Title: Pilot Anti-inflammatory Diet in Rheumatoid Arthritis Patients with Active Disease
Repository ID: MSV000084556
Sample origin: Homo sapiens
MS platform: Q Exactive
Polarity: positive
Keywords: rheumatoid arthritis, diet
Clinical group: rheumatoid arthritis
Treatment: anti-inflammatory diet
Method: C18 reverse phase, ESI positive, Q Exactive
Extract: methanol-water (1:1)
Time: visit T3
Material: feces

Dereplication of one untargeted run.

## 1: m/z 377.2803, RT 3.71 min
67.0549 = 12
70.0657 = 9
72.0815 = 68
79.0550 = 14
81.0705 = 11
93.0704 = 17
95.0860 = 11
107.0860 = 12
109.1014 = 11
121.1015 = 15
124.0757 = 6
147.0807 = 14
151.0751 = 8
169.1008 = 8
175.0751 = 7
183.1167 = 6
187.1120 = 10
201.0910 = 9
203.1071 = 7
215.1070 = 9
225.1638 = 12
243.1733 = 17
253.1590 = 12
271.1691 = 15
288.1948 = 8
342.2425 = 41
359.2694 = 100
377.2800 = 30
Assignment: Likely formula C22H36N2O3 ([M+H]+, ion C22H37N2O3+).
Fragment ions: 377.2800 C22H37N2O3+ (precursor); 359.2694 C22H35N2O2+ (H2O lost); 342.2425 C22H32NO2+ (H2O + NH3 lost); 203.1071 C13H15O2+; 201.0910 C13H13O2+; 187.1120 C13H15O+; 183.1167 C14H15+; 175.0751 C11H11O2+; 169.1008 C13H13+; 151.0751 C9H11O2+; 147.0807 C10H11O+; 124.0757 C7H10NO+; 121.1015 C9H13+; 109.1014 C8H13+; 107.0860 C8H11+; 95.0860 C7H11+; 93.0704 C7H9+; 81.0705 C6H9+; 79.0550 C6H7+; 72.0815 C4H10N+; 70.0657 C4H8N+; 67.0549 C5H7+

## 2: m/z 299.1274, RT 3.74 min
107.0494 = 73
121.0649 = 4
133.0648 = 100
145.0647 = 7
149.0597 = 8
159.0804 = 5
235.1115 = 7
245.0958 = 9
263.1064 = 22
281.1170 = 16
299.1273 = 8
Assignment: [M+H]+ of Enterolactone (C18H18O4); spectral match. O=C1OCC(Cc2cccc(O)c2)C1Cc1cccc(O)c1.
Fragment ions: 299.1273 C18H19O4+ (precursor); 281.1170 C18H17O3+ (H2O lost); 263.1064 C18H15O2+ (2 H2O lost); 245.0958 C18H13O+ (3 H2O lost); 235.1115 C17H15O+ (CH2O2 + H2O lost); 159.0804 C11H11O+; 149.0597 C9H9O2+; 145.0647 C10H9O+; 133.0648 C9H9O+; 121.0649 C8H9O+; 107.0494 C7H7O+ (piece *Cc1cccc(O)c1)

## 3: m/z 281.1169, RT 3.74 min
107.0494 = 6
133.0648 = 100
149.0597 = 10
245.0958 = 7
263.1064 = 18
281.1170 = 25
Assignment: Ion formula C18H17O3+; adduct and structure open.
Fragment ions: 281.1170 C18H17O3+ (precursor); 263.1064 C18H15O2+ (H2O lost); 245.0958 C18H13O+ (2 H2O lost); 149.0597 C9H9O2+; 133.0648 C9H9O+; 107.0494 C7H7O+

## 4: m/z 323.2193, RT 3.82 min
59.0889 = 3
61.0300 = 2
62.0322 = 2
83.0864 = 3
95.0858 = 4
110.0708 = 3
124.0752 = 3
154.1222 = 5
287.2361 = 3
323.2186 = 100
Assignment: No confident match or formula.

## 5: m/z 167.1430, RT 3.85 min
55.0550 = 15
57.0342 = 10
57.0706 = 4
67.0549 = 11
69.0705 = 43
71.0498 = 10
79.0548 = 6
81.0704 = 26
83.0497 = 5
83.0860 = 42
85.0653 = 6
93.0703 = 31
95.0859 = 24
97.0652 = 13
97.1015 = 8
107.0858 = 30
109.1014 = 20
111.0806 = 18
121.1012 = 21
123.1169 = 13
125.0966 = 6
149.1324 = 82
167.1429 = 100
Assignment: Ion formula C11H19O+; adduct and structure open.
Fragment ions: 167.1429 C11H19O+ (precursor); 149.1324 C11H17+ (H2O lost); 125.0966 C8H13O+ (C3H6 lost); 123.1169 C9H15+ (C2H4O lost); 121.1012 C9H13+ (C2H6O lost); 111.0806 C7H11O+ (C4H8 lost); 109.1014 C8H13+ (C3H6O lost); 107.0858 C8H11+ (C3H8O lost); 97.1015 C7H13+ (C4H6O lost); 97.0652 C6H9O+ (C5H10 lost); 95.0859 C7H11+ (C4H8O lost); 93.0703 C7H9+ (C4H10O lost); 85.0653 C5H9O+ (C6H10 lost); 83.0860 C6H11+ (C5H8O lost); 83.0497 C5H7O+ (C6H12 lost); 81.0704 C6H9+ (C5H10O lost); 79.0548 C6H7+ (C5H12O lost); 71.0498 C4H7O+ (C7H12 lost); 69.0705 C5H9+ (C6H10O lost); 67.0549 C5H7+; 57.0706 C4H9+; 57.0342 C3H5O+; 55.0550 C4H7+

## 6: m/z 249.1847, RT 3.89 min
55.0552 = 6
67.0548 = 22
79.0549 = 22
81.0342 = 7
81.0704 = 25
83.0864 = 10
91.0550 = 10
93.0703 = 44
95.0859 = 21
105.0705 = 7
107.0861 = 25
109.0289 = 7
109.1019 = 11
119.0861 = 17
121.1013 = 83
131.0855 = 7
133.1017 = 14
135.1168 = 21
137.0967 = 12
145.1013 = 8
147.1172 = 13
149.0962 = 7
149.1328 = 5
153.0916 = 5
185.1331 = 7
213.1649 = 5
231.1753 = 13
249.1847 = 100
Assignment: Ion formula C16H25O2+; adduct and structure open.
Fragment ions: 249.1847 C16H25O2+ (precursor); 231.1753 C16H23O+ (H2O lost); 213.1649 C16H21+ (2 H2O lost); 185.1331 C14H17+ (C2H8O2 lost); 153.0916 C9H13O2+ (C7H12 lost); 149.1328 C11H17+; 149.0962 C10H13O+; 147.1172 C11H15+; 145.1013 C11H13+; 137.0967 C9H13O+; 135.1168 C10H15+; 133.1017 C10H13+; 131.0855 C10H11+; 121.1013 C9H13+; 119.0861 C9H11+; 109.1019 C8H13+; 109.0289 C6H5O2+; 107.0861 C8H11+; 105.0705 C8H9+; 95.0859 C7H11+; 93.0703 C7H9+; 91.0550 C7H7+; 83.0864 C6H11+; 81.0704 C6H9+; 81.0342 C5H5O+; 79.0549 C6H7+; 67.0548 C5H7+; 55.0552 C4H7+

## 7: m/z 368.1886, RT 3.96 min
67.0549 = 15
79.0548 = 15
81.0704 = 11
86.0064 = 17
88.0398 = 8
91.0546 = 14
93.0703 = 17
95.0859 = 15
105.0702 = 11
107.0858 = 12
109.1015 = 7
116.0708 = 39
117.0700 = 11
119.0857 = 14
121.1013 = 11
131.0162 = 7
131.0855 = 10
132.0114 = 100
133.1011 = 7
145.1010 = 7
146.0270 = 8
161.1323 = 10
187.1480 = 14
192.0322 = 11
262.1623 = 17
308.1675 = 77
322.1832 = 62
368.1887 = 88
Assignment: Likely formula C19H29NO4S ([M+H]+, ion C19H30NO4S+).
Fragment ions: 368.1887 C19H30NO4S+ (precursor); 322.1832 C18H28NO2S+ (CH2O2 lost); 308.1675 C17H26NO2S+ (C2H4O2 lost); 262.1623 C16H24NS+; 192.0322 C6H10NO4S+; 187.1480 C14H19+; 161.1323 C12H17+; 146.0270 C5H8NO2S+; 145.1010 C11H13+; 133.1011 C10H13+; 132.0114 C4H6NO2S+; 131.0855 C10H11+; 131.0162 C5H7O2S+; 121.1013 C9H13+; 119.0857 C9H11+; 117.0700 C9H9+; 116.0708 C5H10NO2+; 109.1015 C8H13+; 107.0858 C8H11+; 105.0702 C8H9+; 95.0859 C7H11+; 93.0703 C7H9+; 91.0546 C7H7+; 88.0398 C3H6NO2+; 86.0064 C3H4NS+; 81.0704 C6H9+; 79.0548 C6H7+; 67.0549 C5H7+

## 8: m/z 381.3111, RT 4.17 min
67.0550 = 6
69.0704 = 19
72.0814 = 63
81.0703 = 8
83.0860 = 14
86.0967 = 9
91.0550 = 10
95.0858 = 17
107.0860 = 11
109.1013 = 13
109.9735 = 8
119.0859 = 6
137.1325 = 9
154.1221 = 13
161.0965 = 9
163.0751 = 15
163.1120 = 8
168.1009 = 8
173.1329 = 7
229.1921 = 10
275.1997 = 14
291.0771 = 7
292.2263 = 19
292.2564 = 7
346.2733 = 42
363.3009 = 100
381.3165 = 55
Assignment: Unknown.

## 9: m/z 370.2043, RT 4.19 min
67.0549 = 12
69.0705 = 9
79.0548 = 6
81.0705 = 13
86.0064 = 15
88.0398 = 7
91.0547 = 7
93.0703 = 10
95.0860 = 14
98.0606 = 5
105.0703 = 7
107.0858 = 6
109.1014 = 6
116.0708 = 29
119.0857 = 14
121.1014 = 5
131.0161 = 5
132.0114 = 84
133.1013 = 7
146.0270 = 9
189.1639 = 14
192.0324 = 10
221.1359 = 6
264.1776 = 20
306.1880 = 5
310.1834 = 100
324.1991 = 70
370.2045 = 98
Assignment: Likely formula C19H31NO4S ([M+H]+, ion C19H32NO4S+). Likely class: Carboxylic acids and derivatives.
Fragment ions: 370.2045 C19H32NO4S+ (precursor); 324.1991 C18H30NO2S+ (CH2O2 lost); 310.1834 C17H28NO2S+ (C2H4O2 lost); 306.1880 C18H28NOS+ (CH2O2 + H2O lost); 264.1776 C16H26NS+; 192.0324 C6H10NO4S+; 189.1639 C14H21+; 146.0270 C5H8NO2S+; 133.1013 C10H13+; 132.0114 C4H6NO2S+; 131.0161 C5H7O2S+; 121.1014 C9H13+; 119.0857 C9H11+; 116.0708 C5H10NO2+; 109.1014 C8H13+; 107.0858 C8H11+; 105.0703 C8H9+; 98.0606 C5H8NO+; 95.0860 C7H11+; 93.0703 C7H9+; 91.0547 C7H7+; 88.0398 C3H6NO2+; 86.0064 C3H4NS+; 81.0705 C6H9+; 79.0548 C6H7+; 69.0705 C5H9+; 67.0549 C5H7+

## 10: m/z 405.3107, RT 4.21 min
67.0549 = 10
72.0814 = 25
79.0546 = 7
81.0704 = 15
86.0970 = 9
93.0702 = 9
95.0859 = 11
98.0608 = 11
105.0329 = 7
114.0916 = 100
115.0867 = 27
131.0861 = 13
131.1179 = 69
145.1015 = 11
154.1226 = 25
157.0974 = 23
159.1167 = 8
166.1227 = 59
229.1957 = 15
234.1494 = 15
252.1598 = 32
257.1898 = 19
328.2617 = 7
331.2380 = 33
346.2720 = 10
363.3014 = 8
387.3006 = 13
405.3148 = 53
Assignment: Unknown.

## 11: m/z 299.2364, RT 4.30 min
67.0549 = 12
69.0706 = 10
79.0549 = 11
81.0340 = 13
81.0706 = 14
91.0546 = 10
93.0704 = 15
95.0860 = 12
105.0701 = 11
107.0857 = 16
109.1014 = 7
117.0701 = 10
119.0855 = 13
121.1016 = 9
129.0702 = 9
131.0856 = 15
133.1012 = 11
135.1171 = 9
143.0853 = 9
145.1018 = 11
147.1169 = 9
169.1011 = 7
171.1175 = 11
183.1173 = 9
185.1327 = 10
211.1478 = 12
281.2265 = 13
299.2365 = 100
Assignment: Ion formula C21H31O+; adduct and structure open.
Fragment ions: 299.2365 C21H31O+ (precursor); 281.2265 C21H29+ (H2O lost); 211.1478 C16H19+ (C5H12O lost); 185.1327 C14H17+; 183.1173 C14H15+; 171.1175 C13H15+; 169.1011 C13H13+; 147.1169 C11H15+; 145.1018 C11H13+; 143.0853 C11H11+; 135.1171 C10H15+; 133.1012 C10H13+; 131.0856 C10H11+; 129.0702 C10H9+; 121.1016 C9H13+; 119.0855 C9H11+; 117.0701 C9H9+; 109.1014 C8H13+; 107.0857 C8H11+; 105.0701 C8H9+; 95.0860 C7H11+; 93.0704 C7H9+; 91.0546 C7H7+; 81.0706 C6H9+; 81.0340 C5H5O+; 79.0549 C6H7+; 69.0706 C5H9+; 67.0549 C5H7+

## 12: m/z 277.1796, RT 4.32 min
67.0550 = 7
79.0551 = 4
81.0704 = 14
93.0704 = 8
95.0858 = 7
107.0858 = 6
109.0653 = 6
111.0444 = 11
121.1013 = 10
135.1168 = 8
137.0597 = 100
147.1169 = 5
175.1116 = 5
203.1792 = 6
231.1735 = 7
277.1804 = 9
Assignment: Ion formula C17H25O3+; adduct and structure open.
Fragment ions: 277.1804 C17H25O3+ (precursor); 203.1792 C15H23+ (C2H2O3 lost); 175.1116 C12H15O+; 147.1169 C11H15+; 137.0597 C8H9O2+; 135.1168 C10H15+; 121.1013 C9H13+; 111.0444 C6H7O2+; 109.0653 C7H9O+; 107.0858 C8H11+; 95.0858 C7H11+; 93.0704 C7H9+; 81.0704 C6H9+; 79.0551 C6H7+; 67.0550 C5H7+
